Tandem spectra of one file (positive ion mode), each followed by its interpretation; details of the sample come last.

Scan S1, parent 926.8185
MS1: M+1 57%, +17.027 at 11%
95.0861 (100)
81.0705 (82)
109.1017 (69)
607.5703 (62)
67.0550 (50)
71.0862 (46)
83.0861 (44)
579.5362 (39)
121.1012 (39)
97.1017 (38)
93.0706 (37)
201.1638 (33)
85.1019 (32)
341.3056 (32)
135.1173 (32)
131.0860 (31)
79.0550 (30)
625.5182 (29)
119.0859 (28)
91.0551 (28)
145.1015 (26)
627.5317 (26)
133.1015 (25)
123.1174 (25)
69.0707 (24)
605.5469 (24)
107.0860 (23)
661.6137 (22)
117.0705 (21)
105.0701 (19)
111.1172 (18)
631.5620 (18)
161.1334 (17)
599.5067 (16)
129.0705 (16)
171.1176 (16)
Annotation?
Level 3: TG 56:5 | C59H104O6 | [M+NH4]+. Retention 15.3 min.
Assigned peaks: 67.0550 C5H7+; 69.0707 C5H9+; 71.0862 C5H11+; 79.0550 C6H7+; 81.0705 C6H9+; 83.0861 C6H11+; 85.1019 C6H13+; 91.0551 C7H7+; 93.0706 C7H9+; 95.0861 C7H11+; 97.1017 C7H13+; 105.0701 C8H9+; 107.0860 C8H11+; 109.1017 C8H13+; 111.1172 C8H15+; 117.0705 C9H9+; 119.0859 C9H11+; 121.1012 C9H13+; 123.1174 C9H15+; 129.0705 C10H9+; 131.0860 C10H11+; 133.1015 C10H13+; 135.1173 C10H15+; 145.1015 C11H13+; 161.1334 C12H17+; 171.1176 C13H15+; 201.1638 C15H21+; 341.3056 C21H41O3+; 579.5362 C37H71O4+; 599.5067 C39H67O4+; 607.5703 C39H75O4+; 661.6137 C43H81O4+

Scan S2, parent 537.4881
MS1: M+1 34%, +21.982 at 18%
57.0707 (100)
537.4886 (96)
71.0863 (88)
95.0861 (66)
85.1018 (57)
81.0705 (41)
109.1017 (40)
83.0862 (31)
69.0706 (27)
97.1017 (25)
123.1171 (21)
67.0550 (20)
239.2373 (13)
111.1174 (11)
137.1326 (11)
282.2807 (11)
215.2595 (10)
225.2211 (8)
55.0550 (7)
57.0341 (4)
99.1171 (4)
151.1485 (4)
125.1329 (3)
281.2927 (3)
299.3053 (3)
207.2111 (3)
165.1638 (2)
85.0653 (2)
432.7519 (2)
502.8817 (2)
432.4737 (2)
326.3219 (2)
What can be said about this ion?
Tentative composition C34H65O4+. Retention 15.5 min.
Assigned peaks: 55.0550 C4H7+; 57.0341 C3H5O+; 57.0707 C4H9+; 67.0550 C5H7+; 69.0706 C5H9+; 71.0863 C5H11+; 81.0705 C6H9+; 83.0862 C6H11+; 85.1018 C6H13+; 95.0861 C7H11+; 97.1017 C7H13+; 99.1171 C7H15+; 109.1017 C8H13+; 111.1174 C8H15+; 123.1171 C9H15+; 137.1326 C10H17+; 239.2373 C16H31O+; 537.4886 C34H65O4+ (precursor)

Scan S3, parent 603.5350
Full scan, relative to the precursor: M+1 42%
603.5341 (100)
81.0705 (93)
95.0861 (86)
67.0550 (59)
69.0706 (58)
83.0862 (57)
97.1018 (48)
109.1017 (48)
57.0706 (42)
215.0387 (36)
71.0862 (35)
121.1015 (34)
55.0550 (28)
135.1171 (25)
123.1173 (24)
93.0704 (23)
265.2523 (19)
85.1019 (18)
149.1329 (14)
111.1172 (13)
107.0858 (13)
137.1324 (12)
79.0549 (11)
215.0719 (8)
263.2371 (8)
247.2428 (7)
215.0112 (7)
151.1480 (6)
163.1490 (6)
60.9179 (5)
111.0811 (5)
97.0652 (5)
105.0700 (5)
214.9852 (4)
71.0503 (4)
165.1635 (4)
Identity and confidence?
The ion is C39H71O4+. Class: Glycerolipids. Retention 15.3 min.
Assigned peaks: 55.0550 C4H7+; 57.0706 C4H9+; 67.0550 C5H7+; 69.0706 C5H9+; 71.0503 C4H7O+; 71.0862 C5H11+; 79.0549 C6H7+; 81.0705 C6H9+; 83.0862 C6H11+; 85.1019 C6H13+; 93.0704 C7H9+; 95.0861 C7H11+; 97.0652 C6H9O+; 97.1018 C7H13+; 105.0700 C8H9+; 107.0858 C8H11+; 109.1017 C8H13+; 111.0811 C7H11O+; 111.1172 C8H15+; 121.1015 C9H13+; 123.1173 C9H15+; 135.1171 C10H15+; 137.1324 C10H17+; 149.1329 C11H17+; 151.1480 C11H19+; 163.1490 C12H19+; 165.1635 C12H21+; 247.2428 C18H31+; 263.2371 C18H31O+; 603.5341 C39H71O4+ (precursor)

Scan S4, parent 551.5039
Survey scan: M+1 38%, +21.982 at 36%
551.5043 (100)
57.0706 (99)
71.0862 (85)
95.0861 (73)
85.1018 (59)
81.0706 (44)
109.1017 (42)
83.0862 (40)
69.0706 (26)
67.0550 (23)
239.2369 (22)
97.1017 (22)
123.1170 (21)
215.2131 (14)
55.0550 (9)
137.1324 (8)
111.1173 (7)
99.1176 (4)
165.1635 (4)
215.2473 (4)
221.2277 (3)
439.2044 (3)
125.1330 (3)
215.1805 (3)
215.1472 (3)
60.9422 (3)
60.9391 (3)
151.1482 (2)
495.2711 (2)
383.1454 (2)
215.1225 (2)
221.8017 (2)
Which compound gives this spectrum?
The ion is C35H67O4+. Class: Glycerolipids. Retention 15.5 min.
Assigned peaks: 55.0550 C4H7+; 57.0706 C4H9+; 67.0550 C5H7+; 69.0706 C5H9+; 71.0862 C5H11+; 81.0706 C6H9+; 83.0862 C6H11+; 85.1018 C6H13+; 95.0861 C7H11+; 97.1017 C7H13+; 99.1176 C7H15+; 109.1017 C8H13+; 111.1173 C8H15+; 123.1170 C9H15+; 137.1324 C10H17+; 551.5043 C35H67O4+ (precursor)

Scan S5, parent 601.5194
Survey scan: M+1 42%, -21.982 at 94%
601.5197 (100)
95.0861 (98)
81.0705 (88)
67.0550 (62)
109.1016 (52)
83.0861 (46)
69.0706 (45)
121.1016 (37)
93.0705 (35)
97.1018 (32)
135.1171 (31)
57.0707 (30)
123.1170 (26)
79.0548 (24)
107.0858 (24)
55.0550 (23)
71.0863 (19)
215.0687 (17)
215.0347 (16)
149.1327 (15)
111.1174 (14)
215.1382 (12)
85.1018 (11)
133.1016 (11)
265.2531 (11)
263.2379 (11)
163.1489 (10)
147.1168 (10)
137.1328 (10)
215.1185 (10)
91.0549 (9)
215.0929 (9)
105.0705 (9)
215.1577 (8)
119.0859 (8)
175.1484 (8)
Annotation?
The ion is C39H69O4+. Class: Glycerolipids. Retention 15.3 min.
Assigned peaks: 55.0550 C4H7+; 57.0707 C4H9+; 67.0550 C5H7+; 69.0706 C5H9+; 71.0863 C5H11+; 79.0548 C6H7+; 81.0705 C6H9+; 83.0861 C6H11+; 85.1018 C6H13+; 91.0549 C7H7+; 93.0705 C7H9+; 95.0861 C7H11+; 97.1018 C7H13+; 105.0705 C8H9+; 107.0858 C8H11+; 109.1016 C8H13+; 111.1174 C8H15+; 119.0859 C9H11+; 121.1016 C9H13+; 123.1170 C9H15+; 133.1016 C10H13+; 135.1171 C10H15+; 137.1328 C10H17+; 147.1168 C11H15+; 149.1327 C11H17+; 163.1489 C12H19+; 175.1484 C13H19+; 263.2379 C18H31O+; 265.2531 C18H33O+; 601.5197 C39H69O4+ (precursor)

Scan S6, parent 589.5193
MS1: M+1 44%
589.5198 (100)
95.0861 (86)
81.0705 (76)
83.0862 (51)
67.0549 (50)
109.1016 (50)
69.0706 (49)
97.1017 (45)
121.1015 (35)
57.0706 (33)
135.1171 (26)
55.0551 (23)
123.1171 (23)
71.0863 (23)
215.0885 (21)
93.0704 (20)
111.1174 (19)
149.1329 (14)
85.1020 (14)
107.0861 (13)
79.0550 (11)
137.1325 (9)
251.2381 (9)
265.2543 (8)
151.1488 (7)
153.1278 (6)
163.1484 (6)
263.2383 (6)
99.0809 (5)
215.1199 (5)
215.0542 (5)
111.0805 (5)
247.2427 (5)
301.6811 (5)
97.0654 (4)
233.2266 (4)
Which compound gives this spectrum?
The ion is C38H69O4+. Class: Glycerolipids. Retention 15.5 min.
Assigned peaks: 55.0551 C4H7+; 57.0706 C4H9+; 67.0549 C5H7+; 69.0706 C5H9+; 71.0863 C5H11+; 79.0550 C6H7+; 81.0705 C6H9+; 83.0862 C6H11+; 85.1020 C6H13+; 93.0704 C7H9+; 95.0861 C7H11+; 97.0654 C6H9O+; 97.1017 C7H13+; 99.0809 C6H11O+; 107.0861 C8H11+; 109.1016 C8H13+; 111.0805 C7H11O+; 111.1174 C8H15+; 121.1015 C9H13+; 123.1171 C9H15+; 135.1171 C10H15+; 137.1325 C10H17+; 149.1329 C11H17+; 151.1488 C11H19+; 153.1278 C10H17O+; 163.1484 C12H19+; 233.2266 C17H29+; 247.2427 C18H31+; 251.2381 C17H31O+; 263.2383 C18H31O+; 265.2543 C18H33O+; 589.5198 C38H69O4+ (precursor)

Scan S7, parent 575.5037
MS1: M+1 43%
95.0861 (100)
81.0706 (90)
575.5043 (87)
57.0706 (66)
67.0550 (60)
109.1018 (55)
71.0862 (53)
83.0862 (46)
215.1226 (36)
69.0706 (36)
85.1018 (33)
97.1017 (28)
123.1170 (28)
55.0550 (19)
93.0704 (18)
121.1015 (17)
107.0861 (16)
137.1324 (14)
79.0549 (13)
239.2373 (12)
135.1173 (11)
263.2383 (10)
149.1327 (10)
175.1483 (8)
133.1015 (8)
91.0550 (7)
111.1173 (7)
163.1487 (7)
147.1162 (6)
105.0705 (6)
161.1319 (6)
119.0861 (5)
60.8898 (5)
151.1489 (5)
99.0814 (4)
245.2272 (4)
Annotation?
The ion is C37H67O4+. Class: Glycerolipids. Retention 15.3 min.
Assigned peaks: 55.0550 C4H7+; 57.0706 C4H9+; 67.0550 C5H7+; 69.0706 C5H9+; 71.0862 C5H11+; 79.0549 C6H7+; 81.0706 C6H9+; 83.0862 C6H11+; 85.1018 C6H13+; 91.0550 C7H7+; 93.0704 C7H9+; 95.0861 C7H11+; 97.1017 C7H13+; 99.0814 C6H11O+; 105.0705 C8H9+; 107.0861 C8H11+; 109.1018 C8H13+; 111.1173 C8H15+; 119.0861 C9H11+; 121.1015 C9H13+; 123.1170 C9H15+; 133.1015 C10H13+; 135.1173 C10H15+; 137.1324 C10H17+; 149.1327 C11H17+; 151.1489 C11H19+; 163.1487 C12H19+; 175.1483 C13H19+; 239.2373 C16H31O+; 263.2383 C18H31O+; 575.5043 C37H67O4+ (precursor)

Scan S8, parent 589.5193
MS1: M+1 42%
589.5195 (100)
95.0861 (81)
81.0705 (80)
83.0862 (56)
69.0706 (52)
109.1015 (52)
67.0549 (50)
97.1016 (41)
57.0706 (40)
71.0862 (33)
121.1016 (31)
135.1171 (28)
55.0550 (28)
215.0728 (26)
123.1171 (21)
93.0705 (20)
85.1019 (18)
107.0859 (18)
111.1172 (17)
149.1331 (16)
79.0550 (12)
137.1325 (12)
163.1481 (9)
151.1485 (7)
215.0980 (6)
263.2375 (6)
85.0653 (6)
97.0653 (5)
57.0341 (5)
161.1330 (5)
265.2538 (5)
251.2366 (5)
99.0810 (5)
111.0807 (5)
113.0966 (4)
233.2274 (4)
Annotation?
The ion is C38H69O4+. Class: Glycerolipids. Retention 15.3 min.
Assigned peaks: 55.0550 C4H7+; 57.0341 C3H5O+; 57.0706 C4H9+; 67.0549 C5H7+; 69.0706 C5H9+; 71.0862 C5H11+; 79.0550 C6H7+; 81.0705 C6H9+; 83.0862 C6H11+; 85.0653 C5H9O+; 85.1019 C6H13+; 93.0705 C7H9+; 95.0861 C7H11+; 97.0653 C6H9O+; 97.1016 C7H13+; 99.0810 C6H11O+; 107.0859 C8H11+; 109.1015 C8H13+; 111.0807 C7H11O+; 111.1172 C8H15+; 113.0966 C7H13O+; 121.1016 C9H13+; 123.1171 C9H15+; 135.1171 C10H15+; 137.1325 C10H17+; 149.1331 C11H17+; 151.1485 C11H19+; 161.1330 C12H17+; 163.1481 C12H19+; 233.2274 C17H29+; 263.2375 C18H31O+; 265.2538 C18H33O+; 589.5195 C38H69O4+ (precursor)

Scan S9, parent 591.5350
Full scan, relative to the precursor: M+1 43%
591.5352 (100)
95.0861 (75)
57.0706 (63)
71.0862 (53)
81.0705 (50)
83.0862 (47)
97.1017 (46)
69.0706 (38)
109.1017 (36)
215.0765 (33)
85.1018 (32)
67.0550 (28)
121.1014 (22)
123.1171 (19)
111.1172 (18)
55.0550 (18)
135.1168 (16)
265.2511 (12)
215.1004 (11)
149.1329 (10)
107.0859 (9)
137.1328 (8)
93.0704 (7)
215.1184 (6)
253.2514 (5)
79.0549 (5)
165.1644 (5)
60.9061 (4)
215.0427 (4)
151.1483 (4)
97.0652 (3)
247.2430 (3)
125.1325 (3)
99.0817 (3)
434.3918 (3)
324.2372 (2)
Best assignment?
The ion is C38H71O4+. Class: Glycerolipids. Retention 15.5 min.
Assigned peaks: 55.0550 C4H7+; 57.0706 C4H9+; 67.0550 C5H7+; 69.0706 C5H9+; 71.0862 C5H11+; 79.0549 C6H7+; 81.0705 C6H9+; 83.0862 C6H11+; 85.1018 C6H13+; 93.0704 C7H9+; 95.0861 C7H11+; 97.0652 C6H9O+; 97.1017 C7H13+; 107.0859 C8H11+; 109.1017 C8H13+; 111.1172 C8H15+; 121.1014 C9H13+; 123.1171 C9H15+; 135.1168 C10H15+; 137.1328 C10H17+; 149.1329 C11H17+; 151.1483 C11H19+; 165.1644 C12H21+; 247.2430 C18H31+; 591.5352 C38H71O4+ (precursor)

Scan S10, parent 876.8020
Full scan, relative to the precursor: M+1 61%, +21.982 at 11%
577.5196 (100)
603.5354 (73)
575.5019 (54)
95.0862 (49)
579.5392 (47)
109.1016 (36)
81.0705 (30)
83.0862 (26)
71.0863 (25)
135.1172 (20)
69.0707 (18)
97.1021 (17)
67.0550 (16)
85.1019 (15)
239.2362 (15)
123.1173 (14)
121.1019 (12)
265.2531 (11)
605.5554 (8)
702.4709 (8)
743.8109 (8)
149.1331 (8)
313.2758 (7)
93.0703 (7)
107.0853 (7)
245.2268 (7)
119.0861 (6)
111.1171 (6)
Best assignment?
Level 3: TG 52:2 | C55H102O6 | [M+NH4]+. Sum composition; the individual chains are not resolved. Retention 15.4 min.
Assigned peaks: 67.0550 C5H7+; 69.0707 C5H9+; 71.0863 C5H11+; 81.0705 C6H9+; 83.0862 C6H11+; 85.1019 C6H13+; 93.0703 C7H9+; 95.0862 C7H11+; 97.1021 C7H13+; 107.0853 C8H11+; 109.1016 C8H13+; 111.1171 C8H15+; 119.0861 C9H11+; 121.1019 C9H13+; 123.1173 C9H15+; 135.1172 C10H15+; 149.1331 C11H17+; 245.2268 C18H29+; 265.2531 C18H33O+; 313.2758 C19H37O3+; 577.5196 C37H69O4+; 579.5392 C37H71O4+; 603.5354 C39H71O4+; 605.5554 C39H73O4+

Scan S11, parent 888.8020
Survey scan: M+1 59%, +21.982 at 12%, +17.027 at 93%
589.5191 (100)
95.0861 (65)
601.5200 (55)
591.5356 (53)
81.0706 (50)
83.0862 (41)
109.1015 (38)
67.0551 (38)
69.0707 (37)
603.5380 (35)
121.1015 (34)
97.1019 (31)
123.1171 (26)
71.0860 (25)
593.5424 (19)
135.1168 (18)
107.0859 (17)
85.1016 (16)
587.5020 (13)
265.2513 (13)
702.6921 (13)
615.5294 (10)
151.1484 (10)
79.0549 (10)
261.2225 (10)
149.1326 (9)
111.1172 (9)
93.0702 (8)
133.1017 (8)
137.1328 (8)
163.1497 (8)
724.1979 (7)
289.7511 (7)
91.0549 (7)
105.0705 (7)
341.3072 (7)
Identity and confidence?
Level 3: TG 53:3 | C56H102O6 | [M+NH4]+. Retention 15.5 min.
Assigned peaks: 67.0551 C5H7+; 69.0707 C5H9+; 71.0860 C5H11+; 79.0549 C6H7+; 81.0706 C6H9+; 83.0862 C6H11+; 85.1016 C6H13+; 91.0549 C7H7+; 93.0702 C7H9+; 95.0861 C7H11+; 97.1019 C7H13+; 105.0705 C8H9+; 107.0859 C8H11+; 109.1015 C8H13+; 111.1172 C8H15+; 121.1015 C9H13+; 123.1171 C9H15+; 133.1017 C10H13+; 135.1168 C10H15+; 137.1328 C10H17+; 149.1326 C11H17+; 151.1484 C11H19+; 163.1497 C12H19+; 261.2225 C18H29O+; 341.3072 C21H41O3+; 589.5191 C38H69O4+; 591.5356 C38H71O4+; 601.5200 C39H69O4+; 603.5380 C39H71O4+

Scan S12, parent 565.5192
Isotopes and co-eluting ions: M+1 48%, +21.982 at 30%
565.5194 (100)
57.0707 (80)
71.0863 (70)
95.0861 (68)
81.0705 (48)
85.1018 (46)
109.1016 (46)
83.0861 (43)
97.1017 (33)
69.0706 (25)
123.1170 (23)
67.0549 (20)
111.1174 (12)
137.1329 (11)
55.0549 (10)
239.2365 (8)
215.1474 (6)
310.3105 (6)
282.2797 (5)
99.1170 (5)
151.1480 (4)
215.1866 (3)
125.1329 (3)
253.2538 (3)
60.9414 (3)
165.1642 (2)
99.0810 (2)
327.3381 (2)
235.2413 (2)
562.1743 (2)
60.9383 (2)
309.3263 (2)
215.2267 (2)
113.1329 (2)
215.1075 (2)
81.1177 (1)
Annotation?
The ion is C36H69O4+. Class: Glycerolipids. Retention 15.3 min.
Assigned peaks: 55.0549 C4H7+; 57.0707 C4H9+; 67.0549 C5H7+; 69.0706 C5H9+; 71.0863 C5H11+; 81.0705 C6H9+; 83.0861 C6H11+; 85.1018 C6H13+; 95.0861 C7H11+; 97.1017 C7H13+; 99.1170 C7H15+; 109.1016 C8H13+; 111.1174 C8H15+; 123.1170 C9H15+; 125.1329 C9H17+; 137.1329 C10H17+; 151.1480 C11H19+; 565.5194 C36H69O4+ (precursor)

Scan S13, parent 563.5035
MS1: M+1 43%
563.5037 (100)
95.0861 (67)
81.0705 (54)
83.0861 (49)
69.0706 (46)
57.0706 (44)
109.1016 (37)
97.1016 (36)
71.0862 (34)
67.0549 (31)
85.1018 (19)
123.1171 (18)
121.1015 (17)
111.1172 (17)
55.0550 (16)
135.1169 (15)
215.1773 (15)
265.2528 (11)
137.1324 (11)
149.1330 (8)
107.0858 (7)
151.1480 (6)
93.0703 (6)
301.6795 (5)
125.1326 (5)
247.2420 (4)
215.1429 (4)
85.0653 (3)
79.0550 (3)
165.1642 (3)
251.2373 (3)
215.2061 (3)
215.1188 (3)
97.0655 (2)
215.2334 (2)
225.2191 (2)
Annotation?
The ion is C36H67O4+. Class: Glycerolipids. Retention 15.4 min.
Assigned peaks: 55.0550 C4H7+; 57.0706 C4H9+; 67.0549 C5H7+; 69.0706 C5H9+; 71.0862 C5H11+; 79.0550 C6H7+; 81.0705 C6H9+; 83.0861 C6H11+; 85.0653 C5H9O+; 85.1018 C6H13+; 93.0703 C7H9+; 95.0861 C7H11+; 97.1016 C7H13+; 107.0858 C8H11+; 109.1016 C8H13+; 111.1172 C8H15+; 121.1015 C9H13+; 123.1171 C9H15+; 125.1326 C9H17+; 135.1169 C10H15+; 137.1324 C10H17+; 149.1330 C11H17+; 151.1480 C11H19+; 165.1642 C12H21+; 247.2420 C18H31+; 251.2373 C17H31O+; 265.2528 C18H33O+; 563.5037 C36H67O4+ (precursor)

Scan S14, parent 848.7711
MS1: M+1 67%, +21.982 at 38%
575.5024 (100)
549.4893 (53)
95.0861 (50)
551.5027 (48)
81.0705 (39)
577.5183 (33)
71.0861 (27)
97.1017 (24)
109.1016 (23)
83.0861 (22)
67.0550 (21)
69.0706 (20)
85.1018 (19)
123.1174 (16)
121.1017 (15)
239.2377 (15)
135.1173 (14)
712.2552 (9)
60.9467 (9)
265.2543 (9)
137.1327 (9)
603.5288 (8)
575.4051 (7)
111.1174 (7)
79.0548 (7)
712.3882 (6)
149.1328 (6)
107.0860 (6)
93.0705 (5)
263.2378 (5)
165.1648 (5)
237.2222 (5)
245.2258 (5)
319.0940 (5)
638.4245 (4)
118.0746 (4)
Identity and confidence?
Lipid: TG 50:2 (C53H98O6, [M+NH4]+). Retention 15.3 min.
Assigned peaks: 67.0550 C5H7+; 69.0706 C5H9+; 71.0861 C5H11+; 79.0548 C6H7+; 81.0705 C6H9+; 83.0861 C6H11+; 85.1018 C6H13+; 93.0705 C7H9+; 95.0861 C7H11+; 97.1017 C7H13+; 107.0860 C8H11+; 109.1016 C8H13+; 111.1174 C8H15+; 121.1017 C9H13+; 123.1174 C9H15+; 135.1173 C10H15+; 137.1327 C10H17+; 149.1328 C11H17+; 165.1648 C12H21+; 237.2222 C16H29O+; 239.2377 C16H31O+; 263.2378 C18H31O+; 265.2543 C18H33O+; 549.4893 C35H65O4+

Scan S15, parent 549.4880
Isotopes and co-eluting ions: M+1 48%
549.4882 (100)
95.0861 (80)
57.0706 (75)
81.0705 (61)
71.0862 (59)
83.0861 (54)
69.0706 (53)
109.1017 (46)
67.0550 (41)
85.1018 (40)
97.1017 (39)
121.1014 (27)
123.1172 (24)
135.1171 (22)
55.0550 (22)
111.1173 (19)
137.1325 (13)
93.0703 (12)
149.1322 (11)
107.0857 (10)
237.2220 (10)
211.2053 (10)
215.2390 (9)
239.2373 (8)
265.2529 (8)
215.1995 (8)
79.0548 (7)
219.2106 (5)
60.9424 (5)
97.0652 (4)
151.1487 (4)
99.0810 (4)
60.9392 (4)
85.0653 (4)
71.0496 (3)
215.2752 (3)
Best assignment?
The ion is C35H65O4+. Class: Glycerolipids. Retention 15.3 min.
Assigned peaks: 55.0550 C4H7+; 57.0706 C4H9+; 67.0550 C5H7+; 69.0706 C5H9+; 71.0862 C5H11+; 79.0548 C6H7+; 81.0705 C6H9+; 83.0861 C6H11+; 85.0653 C5H9O+; 85.1018 C6H13+; 93.0703 C7H9+; 95.0861 C7H11+; 97.0652 C6H9O+; 97.1017 C7H13+; 99.0810 C6H11O+; 107.0857 C8H11+; 109.1017 C8H13+; 111.1173 C8H15+; 121.1014 C9H13+; 123.1172 C9H15+; 135.1171 C10H15+; 137.1325 C10H17+; 149.1322 C11H17+; 151.1487 C11H19+; 219.2106 C16H27+; 237.2220 C16H29O+; 239.2373 C16H31O+; 265.2529 C18H33O+; 549.4882 C35H65O4+ (precursor)

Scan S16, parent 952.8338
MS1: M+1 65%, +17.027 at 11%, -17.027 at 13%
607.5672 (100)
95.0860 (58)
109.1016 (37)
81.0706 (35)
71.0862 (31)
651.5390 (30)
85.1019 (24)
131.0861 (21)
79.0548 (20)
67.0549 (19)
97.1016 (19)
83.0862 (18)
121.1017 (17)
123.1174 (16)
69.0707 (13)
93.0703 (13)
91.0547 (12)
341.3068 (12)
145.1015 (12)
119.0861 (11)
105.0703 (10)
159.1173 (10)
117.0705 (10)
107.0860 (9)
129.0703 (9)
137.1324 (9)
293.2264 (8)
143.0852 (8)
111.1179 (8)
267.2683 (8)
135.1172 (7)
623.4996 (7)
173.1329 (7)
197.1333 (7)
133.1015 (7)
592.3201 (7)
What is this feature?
triacylglycerol; TG 58:6; C61H106O6; [M+NH4]+. Only the total of carbons and double bonds is known. Retention 15.4 min.
Assigned peaks: 67.0549 C5H7+; 69.0707 C5H9+; 71.0862 C5H11+; 79.0548 C6H7+; 81.0706 C6H9+; 83.0862 C6H11+; 85.1019 C6H13+; 91.0547 C7H7+; 93.0703 C7H9+; 95.0860 C7H11+; 97.1016 C7H13+; 105.0703 C8H9+; 107.0860 C8H11+; 109.1016 C8H13+; 111.1179 C8H15+; 117.0705 C9H9+; 119.0861 C9H11+; 121.1017 C9H13+; 123.1174 C9H15+; 129.0703 C10H9+; 131.0861 C10H11+; 133.1015 C10H13+; 135.1172 C10H15+; 137.1324 C10H17+; 143.0852 C11H11+; 145.1015 C11H13+; 159.1173 C12H15+; 173.1329 C13H17+; 197.1333 C15H17+; 267.2683 C18H35O+; 293.2264 C22H29+; 341.3068 C21H41O3+; 607.5672 C39H75O4+; 651.5390 C43H71O4+

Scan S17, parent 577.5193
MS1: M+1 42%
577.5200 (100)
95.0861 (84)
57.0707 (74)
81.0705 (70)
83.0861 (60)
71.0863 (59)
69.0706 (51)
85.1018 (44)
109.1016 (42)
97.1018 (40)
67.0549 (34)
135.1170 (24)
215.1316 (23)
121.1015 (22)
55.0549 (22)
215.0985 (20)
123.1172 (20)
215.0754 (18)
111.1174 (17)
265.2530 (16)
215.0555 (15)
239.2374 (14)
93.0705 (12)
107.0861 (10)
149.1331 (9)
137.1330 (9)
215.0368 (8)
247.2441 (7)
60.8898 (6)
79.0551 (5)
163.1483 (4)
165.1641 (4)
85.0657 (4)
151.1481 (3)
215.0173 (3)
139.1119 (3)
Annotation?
The ion is C37H69O4+. Class: Glycerolipids. Retention 15.3 min.
Assigned peaks: 55.0549 C4H7+; 57.0707 C4H9+; 67.0549 C5H7+; 69.0706 C5H9+; 71.0863 C5H11+; 79.0551 C6H7+; 81.0705 C6H9+; 83.0861 C6H11+; 85.0657 C5H9O+; 85.1018 C6H13+; 93.0705 C7H9+; 95.0861 C7H11+; 97.1018 C7H13+; 107.0861 C8H11+; 109.1016 C8H13+; 111.1174 C8H15+; 121.1015 C9H13+; 123.1172 C9H15+; 135.1170 C10H15+; 137.1330 C10H17+; 139.1119 C9H15O+; 149.1331 C11H17+; 151.1481 C11H19+; 163.1483 C12H19+; 165.1641 C12H21+; 239.2374 C16H31O+; 247.2441 C18H31+; 265.2530 C18H33O+; 577.5200 C37H69O4+ (precursor)

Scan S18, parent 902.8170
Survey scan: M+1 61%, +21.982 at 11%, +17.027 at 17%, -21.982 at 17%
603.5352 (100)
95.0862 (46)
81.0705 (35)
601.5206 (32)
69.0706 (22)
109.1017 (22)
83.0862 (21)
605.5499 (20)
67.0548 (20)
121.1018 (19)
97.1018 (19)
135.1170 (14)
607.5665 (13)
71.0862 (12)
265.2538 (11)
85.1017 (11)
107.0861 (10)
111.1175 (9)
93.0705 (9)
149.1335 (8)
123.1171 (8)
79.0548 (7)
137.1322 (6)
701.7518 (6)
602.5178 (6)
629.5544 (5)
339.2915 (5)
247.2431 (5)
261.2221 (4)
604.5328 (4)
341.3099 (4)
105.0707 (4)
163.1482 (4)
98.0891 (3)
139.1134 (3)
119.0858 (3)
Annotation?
Level 3: TG 54:3 | C57H104O6 | [M+NH4]+. Sum composition; the individual chains are not resolved. Retention 15.5 min.
Assigned peaks: 67.0548 C5H7+; 69.0706 C5H9+; 71.0862 C5H11+; 79.0548 C6H7+; 81.0705 C6H9+; 83.0862 C6H11+; 85.1017 C6H13+; 93.0705 C7H9+; 95.0862 C7H11+; 97.1018 C7H13+; 107.0861 C8H11+; 109.1017 C8H13+; 111.1175 C8H15+; 121.1018 C9H13+; 123.1171 C9H15+; 135.1170 C10H15+; 137.1322 C10H17+; 149.1335 C11H17+; 247.2431 C18H31+; 261.2221 C18H29O+; 265.2538 C18H33O+; 339.2915 C21H39O3+; 601.5206 C39H69O4+; 602.5178 C38H68NO4+; 603.5352 C39H71O4+; 604.5328 C38H70NO4+; 607.5665 C39H75O4+; 629.5544 C41H73O4+

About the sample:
Organism: Danio rerio
Mass spectrometer: Thermo Q Exactive HF-X Orbitrap
Time: 4 weeks
Method: reversed phase C18, positive/negative switching, lipidomics
Material: muscle
Genotype: tango2 mutant
Run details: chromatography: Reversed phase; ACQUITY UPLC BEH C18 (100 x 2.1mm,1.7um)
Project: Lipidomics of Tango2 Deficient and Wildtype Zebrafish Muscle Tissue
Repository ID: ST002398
